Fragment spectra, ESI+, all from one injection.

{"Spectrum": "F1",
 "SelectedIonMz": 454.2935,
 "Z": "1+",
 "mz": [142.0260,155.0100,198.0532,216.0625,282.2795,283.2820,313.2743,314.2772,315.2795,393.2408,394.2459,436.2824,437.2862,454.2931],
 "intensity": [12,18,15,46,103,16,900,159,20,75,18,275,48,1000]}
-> LPE 16:0, C21H44NO7P, [M+H]+; lysophosphatidylethanolamine by its class-specific fragments. RT 430 s.
Fragment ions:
- m/z 454.2931 precursor
- m/z 436.2824 C21H43NO6P+ (H2O lost)
- m/z 393.2408 C19H38O6P+ (C2H7NO lost)
- m/z 313.2743 C19H37O3+
- m/z 282.2795 C18H36NO+
- m/z 216.0625 C5H15NO6P+

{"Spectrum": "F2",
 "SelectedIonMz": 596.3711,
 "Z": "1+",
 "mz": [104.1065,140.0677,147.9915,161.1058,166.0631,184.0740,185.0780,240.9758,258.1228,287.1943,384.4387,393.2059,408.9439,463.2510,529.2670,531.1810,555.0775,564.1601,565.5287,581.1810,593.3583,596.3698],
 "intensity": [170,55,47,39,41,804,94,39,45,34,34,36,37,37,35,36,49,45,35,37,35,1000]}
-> Fragments are those of a lysophosphatidylcholine. Mass fits LPC 24:6, C32H54NO7P, as [M+H]+. RT 454 s.
Fragment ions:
- m/z 596.3698 precursor
- m/z 184.0740 C5H15NO4P+
- m/z 166.0631 C5H13NO3P+
- m/z 104.1065 C5H14NO+

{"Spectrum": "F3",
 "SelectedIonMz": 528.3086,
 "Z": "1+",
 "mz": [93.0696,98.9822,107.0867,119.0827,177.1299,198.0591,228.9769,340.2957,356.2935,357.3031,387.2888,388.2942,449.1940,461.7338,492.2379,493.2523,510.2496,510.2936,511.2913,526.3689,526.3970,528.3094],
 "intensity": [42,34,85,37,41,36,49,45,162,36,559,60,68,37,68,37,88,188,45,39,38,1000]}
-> Fragments are those of a lysophosphatidylethanolamine. Mass fits LPE 22:5, C27H46NO7P, as [M+H]+. RT 428 s.
Fragment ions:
- m/z 528.3094 precursor
- m/z 387.2888 C25H39O3+
- m/z 356.2935 C24H38NO+
- m/z 93.0696 C7H9+

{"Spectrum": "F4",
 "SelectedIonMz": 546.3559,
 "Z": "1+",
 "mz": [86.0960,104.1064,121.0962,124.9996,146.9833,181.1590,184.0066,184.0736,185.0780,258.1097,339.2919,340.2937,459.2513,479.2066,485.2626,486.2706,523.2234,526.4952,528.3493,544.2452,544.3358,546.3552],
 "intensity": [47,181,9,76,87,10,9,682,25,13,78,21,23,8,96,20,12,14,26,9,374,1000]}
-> C28H53NO7P+; most likely C28H52NO7P as [M+H]+. No structure assigned. Likely class: Glycerophospholipids. Confidence 0.96. RT 439 s.
Fragment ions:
- m/z 546.3552 precursor
- m/z 184.0736 C5H15NO4P+
- m/z 146.9833 C4H4O4P+
- m/z 124.9996 C2H6O4P+
- m/z 104.1064 C5H14NO+
- m/z 86.0960 C5H12N+

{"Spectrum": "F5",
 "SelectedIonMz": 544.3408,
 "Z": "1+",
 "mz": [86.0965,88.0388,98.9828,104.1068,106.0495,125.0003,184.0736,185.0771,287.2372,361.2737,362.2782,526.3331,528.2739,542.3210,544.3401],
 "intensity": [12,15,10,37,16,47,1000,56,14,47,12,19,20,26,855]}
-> lysophosphatidylcholine; LPC 20:4; C28H50NO7P; [M+H]+. RT 410 s.
Fragment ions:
- m/z 544.3401 precursor
- m/z 361.2737 C23H37O3+
- m/z 184.0736 C5H15NO4P+
- m/z 125.0003 C2H6O4P+

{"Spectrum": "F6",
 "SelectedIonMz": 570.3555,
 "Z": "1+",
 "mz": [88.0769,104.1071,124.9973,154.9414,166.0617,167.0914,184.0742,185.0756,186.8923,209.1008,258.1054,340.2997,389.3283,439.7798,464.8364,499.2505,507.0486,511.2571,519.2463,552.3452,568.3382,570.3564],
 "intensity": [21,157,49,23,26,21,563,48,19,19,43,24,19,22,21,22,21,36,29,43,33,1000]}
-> Level 3: LPC 22:5 | C30H52NO7P | [M+H]+. Double-bond position and branching are not determined. RT 444 s.
Fragment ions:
- m/z 570.3564 precursor
- m/z 552.3452 C30H51NO6P+ (H2O lost)
- m/z 340.2997 C24H38N+
- m/z 184.0742 C5H15NO4P+
- m/z 166.0617 C5H13NO3P+
- m/z 104.1071 C5H14NO+

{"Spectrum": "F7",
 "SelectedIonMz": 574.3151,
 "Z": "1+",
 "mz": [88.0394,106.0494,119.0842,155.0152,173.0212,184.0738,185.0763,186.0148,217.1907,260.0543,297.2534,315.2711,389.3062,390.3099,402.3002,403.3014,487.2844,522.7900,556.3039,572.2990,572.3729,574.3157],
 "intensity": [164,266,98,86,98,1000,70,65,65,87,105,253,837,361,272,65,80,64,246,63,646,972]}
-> Lipid LPS 22:4 (C28H48NO9P, [M+H]+); chains and positions are not fixed. Confidence 0.92. RT 452 s.
Fragment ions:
- m/z 574.3157 precursor
- m/z 556.3039 C28H47NO8P+ (H2O lost)
- m/z 402.3002 C25H40NO3+
- m/z 389.3062 C25H41O3+
- m/z 260.0543 C13H10NO5+
- m/z 184.0738 C5H15NO4P+
- m/z 173.0212 C3H10O6P+
- m/z 106.0494 C3H8NO3+
- m/z 88.0394 C3H6NO2+

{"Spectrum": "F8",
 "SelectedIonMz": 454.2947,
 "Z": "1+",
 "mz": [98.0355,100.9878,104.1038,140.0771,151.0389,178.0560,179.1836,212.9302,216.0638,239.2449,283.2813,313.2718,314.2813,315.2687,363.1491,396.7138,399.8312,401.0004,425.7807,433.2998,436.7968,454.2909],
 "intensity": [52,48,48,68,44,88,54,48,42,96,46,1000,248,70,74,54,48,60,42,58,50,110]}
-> lysophosphatidylethanolamine; LPE 16:0; C21H44NO7P; [M+H]+. RT 423 s.
Fragment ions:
- m/z 454.2909 precursor
- m/z 216.0638 C5H15NO6P+
- m/z 151.0389 C8H7O3+
- m/z 100.9878 C3HO4+

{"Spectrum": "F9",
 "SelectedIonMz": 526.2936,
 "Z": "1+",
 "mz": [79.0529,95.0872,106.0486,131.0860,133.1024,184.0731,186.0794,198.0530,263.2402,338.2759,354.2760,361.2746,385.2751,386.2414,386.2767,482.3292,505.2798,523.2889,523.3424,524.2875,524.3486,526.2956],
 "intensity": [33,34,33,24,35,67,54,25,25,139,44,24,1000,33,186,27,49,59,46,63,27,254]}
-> Ion formula C27H45NO7P+; adduct and structure open. Likely class: Glycerophospholipids. Confidence 1.00. RT 407 s.
Fragment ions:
- m/z 526.2956 precursor
- m/z 385.2751 C25H37O3+
- m/z 184.0731 C5H15NO4P+

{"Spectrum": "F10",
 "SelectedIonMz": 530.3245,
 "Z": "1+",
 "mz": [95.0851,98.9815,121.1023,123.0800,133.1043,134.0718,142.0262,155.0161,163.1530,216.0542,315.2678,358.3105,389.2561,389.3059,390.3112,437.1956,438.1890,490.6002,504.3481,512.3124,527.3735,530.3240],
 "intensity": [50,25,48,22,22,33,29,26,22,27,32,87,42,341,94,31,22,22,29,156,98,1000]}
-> Level 3: LPE 22:4 | C27H48NO7P | [M+H]+. RT 453 s.
Fragment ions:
- m/z 530.3240 precursor
- m/z 512.3124 C27H47NO6P+ (H2O lost)
- m/z 389.3059 C25H41O3+
- m/z 389.2561 C23H35NO4+•
- m/z 358.3105 C24H40NO+
- m/z 315.2678 C22H35O+
- m/z 142.0262 C2H9NO4P+
- m/z 123.0800 C8H11O+
- m/z 95.0851 C7H11+

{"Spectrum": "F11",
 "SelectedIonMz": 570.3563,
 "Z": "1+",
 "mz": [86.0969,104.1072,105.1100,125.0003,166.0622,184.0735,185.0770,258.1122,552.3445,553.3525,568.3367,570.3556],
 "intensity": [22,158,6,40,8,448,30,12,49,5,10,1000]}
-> Fragments are those of a lysophosphatidylcholine. Mass fits LPC 22:5, C30H52NO7P, as [M+H]+. RT 431 s.
Fragment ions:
- m/z 570.3556 precursor
- m/z 552.3445 C30H51NO6P+ (H2O lost)
- m/z 184.0735 C5H15NO4P+
- m/z 125.0003 C2H6O4P+
- m/z 104.1072 C5H14NO+
- m/z 86.0969 C5H12N+

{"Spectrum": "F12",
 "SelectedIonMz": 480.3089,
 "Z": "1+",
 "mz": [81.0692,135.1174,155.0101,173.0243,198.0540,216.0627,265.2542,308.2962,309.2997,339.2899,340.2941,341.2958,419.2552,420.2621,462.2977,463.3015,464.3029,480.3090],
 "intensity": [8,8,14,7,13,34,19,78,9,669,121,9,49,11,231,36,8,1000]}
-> Fragments are those of a lysophosphatidylethanolamine. Mass fits LPE 18:1, C23H46NO7P, as [M+H]+. Double-bond position and branching are not determined. RT 442 s.
Fragment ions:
- m/z 480.3090 precursor
- m/z 462.2977 C23H45NO6P+ (H2O lost)
- m/z 419.2552 C21H40O6P+ (C2H7NO lost)
- m/z 339.2899 C21H39O3+
- m/z 216.0627 C5H15NO6P+

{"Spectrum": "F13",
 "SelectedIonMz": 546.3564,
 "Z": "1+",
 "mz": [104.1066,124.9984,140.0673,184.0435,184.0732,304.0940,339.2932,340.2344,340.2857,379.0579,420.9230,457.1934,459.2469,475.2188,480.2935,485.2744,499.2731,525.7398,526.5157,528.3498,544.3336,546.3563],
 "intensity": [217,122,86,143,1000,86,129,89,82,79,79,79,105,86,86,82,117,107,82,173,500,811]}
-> Fragments are those of a lysophosphatidylcholine. Mass fits LPC 20:3, C28H52NO7P, as [M+H]+. RT 443 s.
Fragment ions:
- m/z 546.3563 precursor
- m/z 340.2857 C20H38NO3+
- m/z 304.0940 C12H19NO6P+
- m/z 184.0732 C5H15NO4P+
- m/z 104.1066 C5H14NO+

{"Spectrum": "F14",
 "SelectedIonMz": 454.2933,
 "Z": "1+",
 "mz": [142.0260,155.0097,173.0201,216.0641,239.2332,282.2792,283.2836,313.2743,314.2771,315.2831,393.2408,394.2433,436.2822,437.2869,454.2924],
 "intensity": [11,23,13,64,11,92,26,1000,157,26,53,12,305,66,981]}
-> Fragments are those of a lysophosphatidylethanolamine. Mass fits LPE 16:0, C21H44NO7P, as [M+H]+. RT 428 s.
Fragment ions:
- m/z 454.2924 precursor
- m/z 436.2822 C21H43NO6P+ (H2O lost)
- m/z 393.2408 C19H38O6P+ (C2H7NO lost)
- m/z 313.2743 C19H37O3+
- m/z 282.2792 C18H36NO+

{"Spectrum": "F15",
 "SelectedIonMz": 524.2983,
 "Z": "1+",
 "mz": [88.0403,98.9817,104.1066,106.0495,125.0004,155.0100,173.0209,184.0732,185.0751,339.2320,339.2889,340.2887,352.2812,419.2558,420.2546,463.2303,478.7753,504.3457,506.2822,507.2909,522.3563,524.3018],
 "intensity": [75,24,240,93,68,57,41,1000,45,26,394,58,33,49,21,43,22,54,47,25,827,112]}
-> C24H47NO9P+; most likely C24H46NO9P as [M+H]+. No structure assigned. Likely class: Glycerophospholipids. Confidence 0.98. RT 445 s.
Fragment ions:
- m/z 524.3018 precursor
- m/z 419.2558 C21H40O6P+
- m/z 339.2889 C21H39O3+
- m/z 184.0732 C5H15NO4P+
- m/z 173.0209 C3H10O6P+
- m/z 155.0100 C3H8O5P+
- m/z 125.0004 C2H6O4P+
- m/z 106.0495 C3H8NO3+
- m/z 104.1066 C5H14NO+

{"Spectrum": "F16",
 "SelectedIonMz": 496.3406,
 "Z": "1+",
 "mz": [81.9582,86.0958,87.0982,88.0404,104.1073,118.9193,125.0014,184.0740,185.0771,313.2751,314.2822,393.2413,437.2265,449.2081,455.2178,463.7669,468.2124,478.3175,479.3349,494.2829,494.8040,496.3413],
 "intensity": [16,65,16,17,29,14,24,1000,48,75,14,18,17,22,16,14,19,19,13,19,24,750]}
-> lysophosphatidylcholine; LPC 16:0; C24H50NO7P; [M+H]+. RT 429 s.
Fragment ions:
- m/z 496.3413 precursor
- m/z 184.0740 C5H15NO4P+
- m/z 86.0958 C5H12N+

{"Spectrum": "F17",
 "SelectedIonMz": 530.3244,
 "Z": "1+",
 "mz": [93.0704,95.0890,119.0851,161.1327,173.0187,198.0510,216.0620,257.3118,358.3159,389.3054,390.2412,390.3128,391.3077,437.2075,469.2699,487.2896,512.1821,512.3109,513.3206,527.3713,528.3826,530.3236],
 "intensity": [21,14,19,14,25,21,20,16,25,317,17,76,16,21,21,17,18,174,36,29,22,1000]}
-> Lipid: LPE 22:4 (C27H48NO7P, [M+H]+). RT 454 s.
Fragment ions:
- m/z 530.3236 precursor
- m/z 513.3206 C27H48NO6P+•
- m/z 512.3109 C27H47NO6P+ (H2O lost)
- m/z 469.2699 C25H42O6P+ (C2H7NO lost)
- m/z 390.3128 C21H45NO3P+
- m/z 390.2412 C19H37NO5P+
- m/z 389.3054 C25H41O3+
- m/z 216.0620 C5H15NO6P+
- m/z 161.1327 C12H17+
- m/z 119.0851 C9H11+
- m/z 93.0704 C7H9+

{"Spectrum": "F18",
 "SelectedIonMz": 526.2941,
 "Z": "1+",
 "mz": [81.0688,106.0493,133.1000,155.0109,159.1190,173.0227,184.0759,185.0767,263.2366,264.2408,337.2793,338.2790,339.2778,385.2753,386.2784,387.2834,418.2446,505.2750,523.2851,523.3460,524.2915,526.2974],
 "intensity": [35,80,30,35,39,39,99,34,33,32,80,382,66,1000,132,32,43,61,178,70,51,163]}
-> Ion formula C27H45NO7P+; adduct and structure open. Likely class: Glycerophospholipids. Confidence 1.00. RT 408 s.
Fragment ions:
- m/z 385.2753 C25H37O3+
- m/z 184.0759 C12H10NO+
- m/z 106.0493 C3H8NO3+

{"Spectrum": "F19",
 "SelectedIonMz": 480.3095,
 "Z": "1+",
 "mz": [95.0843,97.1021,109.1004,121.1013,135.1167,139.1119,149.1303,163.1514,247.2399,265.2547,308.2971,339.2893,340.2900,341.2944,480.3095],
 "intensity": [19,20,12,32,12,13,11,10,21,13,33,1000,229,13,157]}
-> lysophosphatidylethanolamine; LPE 18:1; C23H46NO7P; [M+H]+. RT 435 s.
Fragment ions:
- m/z 480.3095 precursor
- m/z 339.2893 C21H39O3+

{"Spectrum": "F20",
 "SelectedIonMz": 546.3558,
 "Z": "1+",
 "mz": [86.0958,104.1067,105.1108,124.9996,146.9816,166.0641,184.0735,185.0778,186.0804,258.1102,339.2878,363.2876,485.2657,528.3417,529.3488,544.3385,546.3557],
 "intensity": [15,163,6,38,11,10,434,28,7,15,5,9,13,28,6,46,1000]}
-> C28H53NO7P+; most likely C28H52NO7P as [M+H]+. No structure assigned. Likely class: Glycerophospholipids. Confidence 1.00. RT 438 s.
Fragment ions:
- m/z 546.3557 precursor
- m/z 184.0735 C5H15NO4P+
- m/z 124.9996 C2H6O4P+
- m/z 104.1067 C5H14NO+

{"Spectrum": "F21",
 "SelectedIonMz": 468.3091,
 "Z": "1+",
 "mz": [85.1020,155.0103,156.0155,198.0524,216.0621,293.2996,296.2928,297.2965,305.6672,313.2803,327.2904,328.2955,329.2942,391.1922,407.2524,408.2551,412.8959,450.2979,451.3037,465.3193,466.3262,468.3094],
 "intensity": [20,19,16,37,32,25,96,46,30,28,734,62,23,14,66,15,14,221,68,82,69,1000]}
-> lysophosphatidylethanolamine; LPE 17:0; C22H46NO7P; [M+H]+. RT 457 s.
Fragment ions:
- m/z 468.3094 precursor
- m/z 450.2979 C22H45NO6P+ (H2O lost)
- m/z 327.2904 C20H39O3+
- m/z 216.0621 C5H15NO6P+
- m/z 198.0524 C5H13NO5P+

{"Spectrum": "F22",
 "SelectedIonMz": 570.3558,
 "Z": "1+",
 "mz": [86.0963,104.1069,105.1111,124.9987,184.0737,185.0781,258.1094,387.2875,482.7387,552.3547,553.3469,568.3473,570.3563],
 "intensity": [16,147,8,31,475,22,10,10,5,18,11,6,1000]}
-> Level 3: LPC 22:5 | C30H52NO7P | [M+H]+. RT 432 s.
Fragment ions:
- m/z 570.3563 precursor
- m/z 184.0737 C5H15NO4P+
- m/z 104.1069 C5H14NO+

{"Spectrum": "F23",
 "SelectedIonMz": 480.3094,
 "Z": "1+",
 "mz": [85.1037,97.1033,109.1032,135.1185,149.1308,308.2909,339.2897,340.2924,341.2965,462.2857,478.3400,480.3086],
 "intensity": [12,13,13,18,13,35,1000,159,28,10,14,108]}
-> Fragments are those of a lysophosphatidylethanolamine. Mass fits LPE 18:1, C23H46NO7P, as [M+H]+. RT 436 s.
Fragment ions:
- m/z 480.3086 precursor
- m/z 339.2897 C21H39O3+

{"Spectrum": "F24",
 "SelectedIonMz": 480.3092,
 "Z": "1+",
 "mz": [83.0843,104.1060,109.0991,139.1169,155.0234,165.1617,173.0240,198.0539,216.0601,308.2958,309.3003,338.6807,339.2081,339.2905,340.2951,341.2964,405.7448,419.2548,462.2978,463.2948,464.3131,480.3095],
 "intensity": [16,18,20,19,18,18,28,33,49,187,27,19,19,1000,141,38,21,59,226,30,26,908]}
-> [M+H]+ of LPE 18:1, C23H46NO7P (rule-based lipid annotation). RT 440 s.
Fragment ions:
- m/z 480.3095 precursor
- m/z 462.2978 C23H45NO6P+ (H2O lost)
- m/z 419.2548 C21H40O6P+ (C2H7NO lost)
- m/z 339.2905 C21H39O3+
- m/z 308.2958 C20H38NO+

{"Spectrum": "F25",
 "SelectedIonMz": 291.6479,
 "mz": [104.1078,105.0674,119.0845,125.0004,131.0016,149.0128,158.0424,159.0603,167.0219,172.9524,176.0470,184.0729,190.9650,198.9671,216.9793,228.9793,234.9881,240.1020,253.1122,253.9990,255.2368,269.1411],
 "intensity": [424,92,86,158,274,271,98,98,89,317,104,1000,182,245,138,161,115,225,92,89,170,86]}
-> No annotation. RT 419 s.

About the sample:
Organism: Mus musculus
Mass spectrometer: maXis
Treatment: saline control
Material: small intestine
Study: CalTech murine model autism study
Accession: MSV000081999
